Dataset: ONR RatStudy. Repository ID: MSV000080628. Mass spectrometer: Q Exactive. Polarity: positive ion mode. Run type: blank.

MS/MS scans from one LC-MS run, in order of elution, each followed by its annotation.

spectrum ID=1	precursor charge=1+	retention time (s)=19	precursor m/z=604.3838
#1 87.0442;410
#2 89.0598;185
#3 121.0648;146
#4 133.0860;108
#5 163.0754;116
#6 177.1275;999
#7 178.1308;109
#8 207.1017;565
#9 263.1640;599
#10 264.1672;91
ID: [M+NH4]+ of C34H50O8: Cc1cc(CCC(=O)OCCOCCOCCOC(=O)CCc2cc(C)c(O)c(C(C)(C)C)c2)cc(C(C)(C)C)c1O, or an isomer much like it.
Structure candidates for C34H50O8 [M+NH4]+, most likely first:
0.42 Cc1cc(CCC(=O)OCCOCCOCCOC(=O)CCc2cc(C)c(O)c(C(C)(C)C)c2)cc(C(C)(C)C)c1O
0.58 none of these
Peaks:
87.0442 C4H7O2+
121.0648 C8H9O+
163.0754 C10H11O2+
177.1275 C12H17O+
207.1017 C12H15O3+
263.1640 C16H23O3+

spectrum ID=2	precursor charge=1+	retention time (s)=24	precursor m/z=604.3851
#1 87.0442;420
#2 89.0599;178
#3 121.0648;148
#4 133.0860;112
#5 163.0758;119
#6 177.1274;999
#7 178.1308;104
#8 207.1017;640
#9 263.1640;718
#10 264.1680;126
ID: [M+NH4]+ of C34H50O8: Cc1cc(CCC(=O)OCCOCCOCCOC(=O)CCc2cc(C)c(O)c(C(C)(C)C)c2)cc(C(C)(C)C)c1O, or an isomer much like it.
Structure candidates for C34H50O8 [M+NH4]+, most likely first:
0.42 Cc1cc(CCC(=O)OCCOCCOCCOC(=O)CCc2cc(C)c(O)c(C(C)(C)C)c2)cc(C(C)(C)C)c1O
0.58 none of these
Peaks:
87.0442 C4H7O2+
121.0648 C8H9O+
163.0758 C10H11O2+
177.1274 C12H17O+
207.1017 C12H15O3+
263.1640 C16H23O3+

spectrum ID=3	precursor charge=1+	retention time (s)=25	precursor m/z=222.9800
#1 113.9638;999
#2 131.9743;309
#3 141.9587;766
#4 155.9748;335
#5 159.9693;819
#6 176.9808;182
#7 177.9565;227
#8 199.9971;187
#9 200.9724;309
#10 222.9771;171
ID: No confident match or formula.

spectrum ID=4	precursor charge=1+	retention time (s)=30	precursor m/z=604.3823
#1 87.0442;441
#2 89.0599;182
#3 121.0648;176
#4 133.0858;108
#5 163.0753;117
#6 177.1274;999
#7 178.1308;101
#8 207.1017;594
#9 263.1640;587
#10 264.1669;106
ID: [M+NH4]+ of C34H50O8: Cc1cc(CCC(=O)OCCOCCOCCOC(=O)CCc2cc(C)c(O)c(C(C)(C)C)c2)cc(C(C)(C)C)c1O, or an isomer much like it. Class: Benzene and substituted derivatives.
Structure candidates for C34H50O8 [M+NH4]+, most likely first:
0.42 Cc1cc(CCC(=O)OCCOCCOCCOC(=O)CCc2cc(C)c(O)c(C(C)(C)C)c2)cc(C(C)(C)C)c1O
0.58 none of these
Peaks:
87.0442 C4H7O2+
121.0648 C8H9O+
163.0753 C10H11O2+
177.1274 C12H17O+
207.1017 C12H15O3+
263.1640 C16H23O3+

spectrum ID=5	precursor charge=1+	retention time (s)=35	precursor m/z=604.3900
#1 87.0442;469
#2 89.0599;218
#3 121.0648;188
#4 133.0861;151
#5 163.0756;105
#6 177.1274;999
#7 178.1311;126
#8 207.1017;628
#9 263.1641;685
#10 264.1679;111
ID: [M+NH4]+ of C34H50O8: Cc1cc(CCC(=O)OCCOCCOCCOC(=O)CCc2cc(C)c(O)c(C(C)(C)C)c2)cc(C(C)(C)C)c1O, or an isomer much like it. Class: Benzene and substituted derivatives.
Structure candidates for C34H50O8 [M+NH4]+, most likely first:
0.42 Cc1cc(CCC(=O)OCCOCCOCCOC(=O)CCc2cc(C)c(O)c(C(C)(C)C)c2)cc(C(C)(C)C)c1O
0.58 none of these
Peaks:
87.0442 C4H7O2+
121.0648 C8H9O+
163.0756 C10H11O2+
177.1274 C12H17O+
207.1017 C12H15O3+
263.1641 C16H23O3+

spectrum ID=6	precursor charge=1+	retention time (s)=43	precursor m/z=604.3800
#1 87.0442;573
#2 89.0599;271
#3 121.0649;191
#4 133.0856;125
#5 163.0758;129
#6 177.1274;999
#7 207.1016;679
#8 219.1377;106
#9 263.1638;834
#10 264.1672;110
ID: [M+NH4]+ of C34H50O8: Cc1cc(CCC(=O)OCCOCCOCCOC(=O)CCc2cc(C)c(O)c(C(C)(C)C)c2)cc(C(C)(C)C)c1O, or an isomer much like it.
Structure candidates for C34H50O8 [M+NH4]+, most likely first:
0.42 Cc1cc(CCC(=O)OCCOCCOCCOC(=O)CCc2cc(C)c(O)c(C(C)(C)C)c2)cc(C(C)(C)C)c1O
0.58 none of these
Peaks:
87.0442 C4H7O2+
121.0649 C8H9O+
163.0758 C10H11O2+
177.1274 C12H17O+
207.1016 C12H15O3+
219.1377 C14H19O2+
263.1638 C16H23O3+

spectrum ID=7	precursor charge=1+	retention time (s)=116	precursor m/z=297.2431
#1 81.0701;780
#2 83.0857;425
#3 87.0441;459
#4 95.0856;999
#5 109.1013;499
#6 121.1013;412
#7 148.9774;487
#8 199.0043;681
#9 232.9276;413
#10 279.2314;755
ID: Ion formula C18H33O3+; adduct and structure open.
Peaks:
81.0701 C6H9+
83.0857 C6H11+
87.0441 C4H7O2+
95.0856 C7H11+
109.1013 C8H13+
121.1013 C9H13+
279.2314 C18H31O2+ (loss of H2O)

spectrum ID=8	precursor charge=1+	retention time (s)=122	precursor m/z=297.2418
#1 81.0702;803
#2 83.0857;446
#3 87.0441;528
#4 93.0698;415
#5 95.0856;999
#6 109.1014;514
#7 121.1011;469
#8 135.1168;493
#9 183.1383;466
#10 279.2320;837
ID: Ion formula C18H33O3+; adduct and structure open.
Peaks:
81.0702 C6H9+
83.0857 C6H11+
87.0441 C4H7O2+
93.0698 C7H9+
95.0856 C7H11+
109.1014 C8H13+
121.1011 C9H13+
135.1168 C10H15+
183.1383 C11H19O2+
279.2320 C18H31O2+ (loss of H2O)

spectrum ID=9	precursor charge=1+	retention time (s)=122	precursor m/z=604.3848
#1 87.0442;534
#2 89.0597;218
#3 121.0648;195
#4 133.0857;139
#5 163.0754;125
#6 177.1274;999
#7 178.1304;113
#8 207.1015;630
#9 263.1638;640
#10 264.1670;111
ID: [M+NH4]+ of C34H50O8: Cc1cc(CCC(=O)OCCOCCOCCOC(=O)CCc2cc(C)c(O)c(C(C)(C)C)c2)cc(C(C)(C)C)c1O, or an isomer much like it.
Structure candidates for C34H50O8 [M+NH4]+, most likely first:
0.42 Cc1cc(CCC(=O)OCCOCCOCCOC(=O)CCc2cc(C)c(O)c(C(C)(C)C)c2)cc(C(C)(C)C)c1O
0.58 none of these
Peaks:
87.0442 C4H7O2+
121.0648 C8H9O+
163.0754 C10H11O2+
177.1274 C12H17O+
207.1015 C12H15O3+
263.1638 C16H23O3+

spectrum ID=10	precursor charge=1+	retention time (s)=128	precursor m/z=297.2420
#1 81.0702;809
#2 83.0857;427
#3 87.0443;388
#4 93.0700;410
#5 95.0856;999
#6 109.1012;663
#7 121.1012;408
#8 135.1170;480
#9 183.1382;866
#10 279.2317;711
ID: Ion formula C18H33O3+; adduct and structure open.
Peaks:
81.0702 C6H9+
83.0857 C6H11+
87.0443 C4H7O2+
93.0700 C7H9+
95.0856 C7H11+
109.1012 C8H13+
121.1012 C9H13+
135.1170 C10H15+
183.1382 C11H19O2+
279.2317 C18H31O2+ (loss of H2O)

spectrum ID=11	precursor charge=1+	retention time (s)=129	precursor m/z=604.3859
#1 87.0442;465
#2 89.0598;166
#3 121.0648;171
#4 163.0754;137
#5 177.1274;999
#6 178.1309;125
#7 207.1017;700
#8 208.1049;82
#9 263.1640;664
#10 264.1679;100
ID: [M+NH4]+ of C34H50O8: Cc1cc(CCC(=O)OCCOCCOCCOC(=O)CCc2cc(C)c(O)c(C(C)(C)C)c2)cc(C(C)(C)C)c1O, or an isomer much like it.
Structure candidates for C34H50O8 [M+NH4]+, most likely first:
0.43 Cc1cc(CCC(=O)OCCOCCOCCOC(=O)CCc2cc(C)c(O)c(C(C)(C)C)c2)cc(C(C)(C)C)c1O
0.57 none of these
Peaks:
87.0442 C4H7O2+
121.0648 C8H9O+
163.0754 C10H11O2+
177.1274 C12H17O+
207.1017 C12H15O3+
263.1640 C16H23O3+

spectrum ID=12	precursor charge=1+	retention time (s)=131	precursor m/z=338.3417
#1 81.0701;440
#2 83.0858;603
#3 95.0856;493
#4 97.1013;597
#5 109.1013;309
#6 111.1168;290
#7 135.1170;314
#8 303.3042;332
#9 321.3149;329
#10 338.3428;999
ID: Ion formula C22H44NO+; adduct and structure open.
Peaks:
81.0701 C6H9+
83.0858 C6H11+
95.0856 C7H11+
97.1013 C7H13+
109.1013 C8H13+
111.1168 C8H15+
135.1170 C10H15+
303.3042 C22H39+ (loss of H2O + NH3)
321.3149 C22H41O+ (loss of NH3)
338.3428 precursor

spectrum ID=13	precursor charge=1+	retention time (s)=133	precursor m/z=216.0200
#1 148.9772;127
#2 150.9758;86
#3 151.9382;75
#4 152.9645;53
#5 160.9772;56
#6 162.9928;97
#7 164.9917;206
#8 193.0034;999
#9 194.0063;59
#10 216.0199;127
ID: Unknown.

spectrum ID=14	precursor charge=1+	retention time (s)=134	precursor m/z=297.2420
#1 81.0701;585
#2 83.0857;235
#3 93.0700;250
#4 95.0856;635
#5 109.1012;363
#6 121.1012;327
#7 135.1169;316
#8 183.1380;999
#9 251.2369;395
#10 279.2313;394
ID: Ion formula C18H33O3+; adduct and structure open.
Peaks:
81.0701 C6H9+
83.0857 C6H11+
93.0700 C7H9+
95.0856 C7H11+
109.1012 C8H13+
121.1012 C9H13+
135.1169 C10H15+
183.1380 C11H19O2+
251.2369 C17H31O+ (loss of CH2O2)
279.2313 C18H31O2+ (loss of H2O)

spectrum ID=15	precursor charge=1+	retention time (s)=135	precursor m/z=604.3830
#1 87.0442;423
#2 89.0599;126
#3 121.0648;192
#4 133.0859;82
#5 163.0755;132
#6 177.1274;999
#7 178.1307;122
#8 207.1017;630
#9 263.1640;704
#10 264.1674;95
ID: [M+NH4]+ of C34H50O8: Cc1cc(CCC(=O)OCCOCCOCCOC(=O)CCc2cc(C)c(O)c(C(C)(C)C)c2)cc(C(C)(C)C)c1O, or an isomer much like it.
Structure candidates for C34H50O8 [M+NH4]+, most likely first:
0.43 Cc1cc(CCC(=O)OCCOCCOCCOC(=O)CCc2cc(C)c(O)c(C(C)(C)C)c2)cc(C(C)(C)C)c1O
0.57 none of these
Peaks:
87.0442 C4H7O2+
121.0648 C8H9O+
163.0755 C10H11O2+
177.1274 C12H17O+
207.1017 C12H15O3+
263.1640 C16H23O3+

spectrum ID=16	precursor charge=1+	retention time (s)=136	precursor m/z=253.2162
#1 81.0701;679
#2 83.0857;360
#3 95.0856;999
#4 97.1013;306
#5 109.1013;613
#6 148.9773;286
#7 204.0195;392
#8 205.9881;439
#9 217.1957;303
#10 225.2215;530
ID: Ion formula C16H29O2+; adduct and structure open.
Peaks:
81.0701 C6H9+
83.0857 C6H11+
95.0856 C7H11+
97.1013 C7H13+
109.1013 C8H13+
217.1957 C16H25+ (loss of 2 H2O)
225.2215 C15H29O+ (loss of CO)

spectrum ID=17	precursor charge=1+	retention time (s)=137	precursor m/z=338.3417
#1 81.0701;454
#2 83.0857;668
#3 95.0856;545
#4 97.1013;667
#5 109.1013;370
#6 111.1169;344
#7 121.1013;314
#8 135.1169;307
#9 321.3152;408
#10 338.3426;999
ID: Ion formula C22H44NO+; adduct and structure open. Class: Fatty Acyls.
Peaks:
81.0701 C6H9+
83.0857 C6H11+
95.0856 C7H11+
97.1013 C7H13+
109.1013 C8H13+
111.1169 C8H15+
121.1013 C9H13+
135.1169 C10H15+
321.3152 C22H41O+ (loss of NH3)
338.3426 precursor

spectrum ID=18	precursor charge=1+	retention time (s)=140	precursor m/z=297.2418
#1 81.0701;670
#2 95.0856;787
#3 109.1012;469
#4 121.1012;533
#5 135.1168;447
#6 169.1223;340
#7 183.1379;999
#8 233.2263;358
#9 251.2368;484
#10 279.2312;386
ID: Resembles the [M+H]+ spectrum of 8-hydroxy-8-(3-octyloxiran-2-yl)octanoic acid (CCCCCCCCC1OC1C(O)CCCCCCC(=O)O, m/z 315.2530); the precursor differs by -H2O. That gives C18H33O3+. The link is tentative.
Peaks:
81.0701 C6H9+
95.0856 C7H11+
109.1012 C8H13+
121.1012 C9H13+
135.1168 C10H15+
233.2263 C17H29+ (loss of CH2O2 + H2O)
251.2368 C17H31O+ (loss of CH2O2)
279.2312 C18H31O2+ (loss of H2O)

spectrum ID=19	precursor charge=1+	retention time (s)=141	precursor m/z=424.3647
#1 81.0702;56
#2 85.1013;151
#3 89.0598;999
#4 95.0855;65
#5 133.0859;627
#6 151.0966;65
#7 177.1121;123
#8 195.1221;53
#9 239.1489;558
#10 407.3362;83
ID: [M+NH4]+ of C22H46O6: Laureth-5, CCCCCCCCCCCCOCCOCCOCCOCCOCCO, or an isomer much like it.
Structure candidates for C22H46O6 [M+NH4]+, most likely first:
0.40 Laureth-5, CCCCCCCCCCCCOCCOCCOCCOCCOCCO
0.60 none of these
Peaks:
81.0702 C6H9+
85.1013 C6H13+
95.0855 C7H11+
151.0966 C6H15O4+
195.1221 C8H19O5+
239.1489 C10H23O6+
407.3362 C22H47O6+ (loss of NH3)

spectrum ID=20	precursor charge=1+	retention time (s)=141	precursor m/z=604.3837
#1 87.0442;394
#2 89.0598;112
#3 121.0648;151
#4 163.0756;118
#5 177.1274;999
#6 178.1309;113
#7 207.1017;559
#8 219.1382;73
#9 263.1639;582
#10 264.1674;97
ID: [M+NH4]+ of C34H50O8: Cc1cc(CCC(=O)OCCOCCOCCOC(=O)CCc2cc(C)c(O)c(C(C)(C)C)c2)cc(C(C)(C)C)c1O, or an isomer much like it.
Structure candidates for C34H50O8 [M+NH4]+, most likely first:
0.43 Cc1cc(CCC(=O)OCCOCCOCCOC(=O)CCc2cc(C)c(O)c(C(C)(C)C)c2)cc(C(C)(C)C)c1O
0.57 none of these
Peaks:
87.0442 C4H7O2+
121.0648 C8H9O+
163.0756 C10H11O2+
177.1274 C12H17O+
207.1017 C12H15O3+
219.1382 C14H19O2+
263.1639 C16H23O3+

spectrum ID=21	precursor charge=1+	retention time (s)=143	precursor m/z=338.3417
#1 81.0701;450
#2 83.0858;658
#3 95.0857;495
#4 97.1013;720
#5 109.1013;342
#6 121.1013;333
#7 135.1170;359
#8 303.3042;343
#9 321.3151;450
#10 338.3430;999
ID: Ion formula C22H44NO+; adduct and structure open.
Peaks:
81.0701 C6H9+
83.0858 C6H11+
95.0857 C7H11+
97.1013 C7H13+
109.1013 C8H13+
121.1013 C9H13+
135.1170 C10H15+
303.3042 C22H39+ (loss of H2O + NH3)
321.3151 C22H41O+ (loss of NH3)
338.3430 precursor

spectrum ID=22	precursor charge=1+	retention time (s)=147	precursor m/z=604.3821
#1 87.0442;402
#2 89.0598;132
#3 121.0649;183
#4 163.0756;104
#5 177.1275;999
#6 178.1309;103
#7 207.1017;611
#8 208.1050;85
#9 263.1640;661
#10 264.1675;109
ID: [M+NH4]+ of C34H50O8: Cc1cc(CCC(=O)OCCOCCOCCOC(=O)CCc2cc(C)c(O)c(C(C)(C)C)c2)cc(C(C)(C)C)c1O, or an isomer much like it.
Structure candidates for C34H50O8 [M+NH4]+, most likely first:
0.42 Cc1cc(CCC(=O)OCCOCCOCCOC(=O)CCc2cc(C)c(O)c(C(C)(C)C)c2)cc(C(C)(C)C)c1O
0.58 none of these
Peaks:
87.0442 C4H7O2+
121.0649 C8H9O+
163.0756 C10H11O2+
177.1275 C12H17O+
207.1017 C12H15O3+
263.1640 C16H23O3+

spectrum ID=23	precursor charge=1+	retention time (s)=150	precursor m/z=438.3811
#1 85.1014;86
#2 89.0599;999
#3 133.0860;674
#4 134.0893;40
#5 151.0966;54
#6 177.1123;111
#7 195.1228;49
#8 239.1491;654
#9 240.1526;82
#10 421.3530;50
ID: Likely formula C23H48O6 ([M+NH4]+, ion C23H52NO6+). Class: Organooxygen compounds.
Structure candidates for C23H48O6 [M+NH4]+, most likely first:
0.22 2-[2-[2-[2-(2-tridecoxyethoxy)ethoxy]ethoxy]ethoxy]ethanol, CCCCCCCCCCCCCOCCOCCOCCOCCOCCO
0.05 CCCCCCCCCCCC(C)OCCOCCOCCOCCOCCO (in silico)
0.73 none of these
Peaks:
85.1014 C6H13+
151.0966 C6H15O4+
195.1228 C8H19O5+
239.1491 C10H23O6+
421.3530 C23H49O6+ (loss of NH3)

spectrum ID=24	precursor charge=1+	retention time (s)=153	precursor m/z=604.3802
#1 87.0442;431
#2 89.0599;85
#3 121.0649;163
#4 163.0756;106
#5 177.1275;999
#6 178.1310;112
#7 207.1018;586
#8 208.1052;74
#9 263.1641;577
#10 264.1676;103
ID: [M+NH4]+ of C34H50O8: Cc1cc(CCC(=O)OCCOCCOCCOC(=O)CCc2cc(C)c(O)c(C(C)(C)C)c2)cc(C(C)(C)C)c1O, or an isomer much like it.
Structure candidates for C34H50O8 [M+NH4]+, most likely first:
0.42 Cc1cc(CCC(=O)OCCOCCOCCOC(=O)CCc2cc(C)c(O)c(C(C)(C)C)c2)cc(C(C)(C)C)c1O
0.58 none of these
Peaks:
87.0442 C4H7O2+
121.0649 C8H9O+
163.0756 C10H11O2+
177.1275 C12H17O+
207.1018 C12H15O3+
263.1641 C16H23O3+

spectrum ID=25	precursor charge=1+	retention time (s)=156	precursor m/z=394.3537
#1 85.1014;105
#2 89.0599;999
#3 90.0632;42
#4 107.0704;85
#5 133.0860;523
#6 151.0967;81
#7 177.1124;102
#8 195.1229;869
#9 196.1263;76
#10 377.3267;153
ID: Likely formula C21H44O5 ([M+NH4]+, ion C21H48NO5+). Class: Organooxygen compounds.
Structure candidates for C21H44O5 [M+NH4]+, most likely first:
0.30 2-[2-[2-(2-tridecoxyethoxy)ethoxy]ethoxy]ethanol, CCCCCCCCCCCCCOCCOCCOCCOCCO
0.05 2-[2-[2-[2-(11-methyldodecoxy)ethoxy]ethoxy]ethoxy]ethanol, CC(C)CCCCCCCCCCOCCOCCOCCOCCO
0.65 none of these
Peaks:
85.1014 C6H13+
107.0704 C4H11O3+
151.0967 C6H15O4+
195.1229 C8H19O5+
377.3267 C21H45O5+ (loss of NH3)

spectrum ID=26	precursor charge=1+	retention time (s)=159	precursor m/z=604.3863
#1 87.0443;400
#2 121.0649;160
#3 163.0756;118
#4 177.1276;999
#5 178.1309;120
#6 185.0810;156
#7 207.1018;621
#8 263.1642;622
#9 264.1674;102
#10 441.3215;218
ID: [M+NH4]+ of C34H50O8: Cc1cc(CCC(=O)OCCOCCOCCOC(=O)CCc2cc(C)c(O)c(C(C)(C)C)c2)cc(C(C)(C)C)c1O, or an isomer much like it.
Structure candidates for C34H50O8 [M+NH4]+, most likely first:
0.41 Cc1cc(CCC(=O)OCCOCCOCCOC(=O)CCc2cc(C)c(O)c(C(C)(C)C)c2)cc(C(C)(C)C)c1O
0.59 none of these
Peaks:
87.0443 C4H7O2+
121.0649 C8H9O+
163.0756 C10H11O2+
177.1276 C12H17O+
185.0810 C9H13O4+
207.1018 C12H15O3+
263.1642 C16H23O3+
441.3215 C25H45O6+

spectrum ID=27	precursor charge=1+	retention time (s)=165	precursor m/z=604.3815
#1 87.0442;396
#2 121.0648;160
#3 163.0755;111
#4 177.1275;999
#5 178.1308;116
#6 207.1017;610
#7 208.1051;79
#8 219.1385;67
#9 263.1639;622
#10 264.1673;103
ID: [M+NH4]+ of C34H50O8: Cc1cc(CCC(=O)OCCOCCOCCOC(=O)CCc2cc(C)c(O)c(C(C)(C)C)c2)cc(C(C)(C)C)c1O, or an isomer much like it.
Structure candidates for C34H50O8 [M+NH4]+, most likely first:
0.42 Cc1cc(CCC(=O)OCCOCCOCCOC(=O)CCc2cc(C)c(O)c(C(C)(C)C)c2)cc(C(C)(C)C)c1O
0.58 none of these
Peaks:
87.0442 C4H7O2+
121.0648 C8H9O+
163.0755 C10H11O2+
177.1275 C12H17O+
207.1017 C12H15O3+
219.1385 C14H19O2+
263.1639 C16H23O3+

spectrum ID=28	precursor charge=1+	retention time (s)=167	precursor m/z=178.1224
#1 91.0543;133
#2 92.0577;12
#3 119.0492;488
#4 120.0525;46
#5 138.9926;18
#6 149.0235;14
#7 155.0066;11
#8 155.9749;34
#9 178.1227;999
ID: Ion formula C11H16NO+; adduct and structure open.
Peaks:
91.0543 C7H7+ (loss of C4H9NO)
119.0492 C8H7O+ (loss of C3H9N)
178.1227 precursor

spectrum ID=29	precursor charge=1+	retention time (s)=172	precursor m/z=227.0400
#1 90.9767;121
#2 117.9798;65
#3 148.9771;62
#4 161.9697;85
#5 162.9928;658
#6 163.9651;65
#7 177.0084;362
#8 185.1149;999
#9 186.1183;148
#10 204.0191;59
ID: No confident match or formula.

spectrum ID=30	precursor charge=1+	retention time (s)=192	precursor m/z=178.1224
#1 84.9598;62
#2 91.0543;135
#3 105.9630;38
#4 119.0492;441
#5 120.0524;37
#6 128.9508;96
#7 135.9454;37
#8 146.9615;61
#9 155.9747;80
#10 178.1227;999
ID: Ion formula C11H16NO+; adduct and structure open.
Peaks:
91.0543 C7H7+ (loss of C4H9NO)
119.0492 C8H7O+ (loss of C3H9N)
178.1227 precursor
